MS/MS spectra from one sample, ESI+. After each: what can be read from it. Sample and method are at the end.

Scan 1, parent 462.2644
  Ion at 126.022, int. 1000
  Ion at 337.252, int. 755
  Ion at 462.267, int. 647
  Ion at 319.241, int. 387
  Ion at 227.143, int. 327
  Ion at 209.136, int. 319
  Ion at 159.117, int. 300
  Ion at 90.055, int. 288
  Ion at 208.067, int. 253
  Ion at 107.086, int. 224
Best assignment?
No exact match. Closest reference: (((7a,12b)-7,12-dihydroxy-24-oxocholan-24-yl)amino)ethanesulfonic acid, CC(CCC(=O)NCCS(=O)(=O)O)C1CCC2C3C(O)CC4CCCCC4(C)C3CC(O)C12C ([M+H-2H2O]+ 464.2829), shifted by -2.0157 (-H2). (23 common, 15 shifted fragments) Ion formula C26H40NO4S+. The link is tentative. Observed at 3.7 min.
Fragment ions: 107.086 C8H11+ | 126.022 C2H8NO3S+ | 159.117 C12H15+ | 227.143 C16H19O+ | 319.241 C24H31+ | 337.252 C24H33O+ | 462.267 C26H40NO4S+ (precursor)

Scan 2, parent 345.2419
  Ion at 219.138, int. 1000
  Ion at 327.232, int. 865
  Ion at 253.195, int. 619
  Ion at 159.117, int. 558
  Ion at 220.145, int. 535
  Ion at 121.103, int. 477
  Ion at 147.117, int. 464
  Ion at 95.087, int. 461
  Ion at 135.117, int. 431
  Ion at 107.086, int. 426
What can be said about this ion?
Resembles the [M+H-H2O]+ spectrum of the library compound (CC(C=O)=CCCC(C)C1CCC(C)C12CC=C(C)C(O)C2, m/z 287.2369); the precursor differs by +C2H2O2. (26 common, 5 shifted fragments) Ion formula C22H33O3+. Treat the relationship as a lead only. Observed at 3.7 min.
Fragment ions: 95.087 C7H11+ | 107.086 C8H11+ | 135.117 C10H15+ | 147.117 C11H15+ | 159.117 C12H15+ | 219.138 C14H19O2+ | 220.145 C14H20O2+• | 327.232 C22H31O2+

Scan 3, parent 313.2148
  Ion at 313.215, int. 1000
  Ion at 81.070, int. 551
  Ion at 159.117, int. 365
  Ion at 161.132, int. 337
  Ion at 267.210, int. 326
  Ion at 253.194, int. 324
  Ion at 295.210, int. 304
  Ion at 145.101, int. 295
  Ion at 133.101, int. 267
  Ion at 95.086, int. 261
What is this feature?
Composition C21H29O2+; not identified further. Observed at 3.7 min.
Fragment ions: 81.070 C6H9+ | 95.086 C7H11+ | 133.101 C10H13+ | 145.101 C11H13+ | 159.117 C12H15+ | 161.132 C12H17+ | 253.194 C19H25+ | 267.210 C20H27+ | 313.215 C21H29O2+ (precursor)

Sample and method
Source: Mus musculus
Mass spectrometer: Q-Exactive
Preparation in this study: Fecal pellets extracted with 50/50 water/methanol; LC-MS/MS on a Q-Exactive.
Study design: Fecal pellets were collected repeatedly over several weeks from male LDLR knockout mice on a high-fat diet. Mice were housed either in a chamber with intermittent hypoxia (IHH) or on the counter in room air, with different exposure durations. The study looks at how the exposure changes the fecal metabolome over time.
This injection: time: collection 7; extract: 50/50 water/methanol; medium: high-fat diet; latitude and longitude as deposited: 32.84 N, 117.26 W; setting: On counter; genotype: LDLR knockout; dose: 4 weeks; material: feces; treatment: room air control; cage: 12
Study: Mouse Fecal Metabolites
Tags: Mouse, Fecal, Feces
Accession: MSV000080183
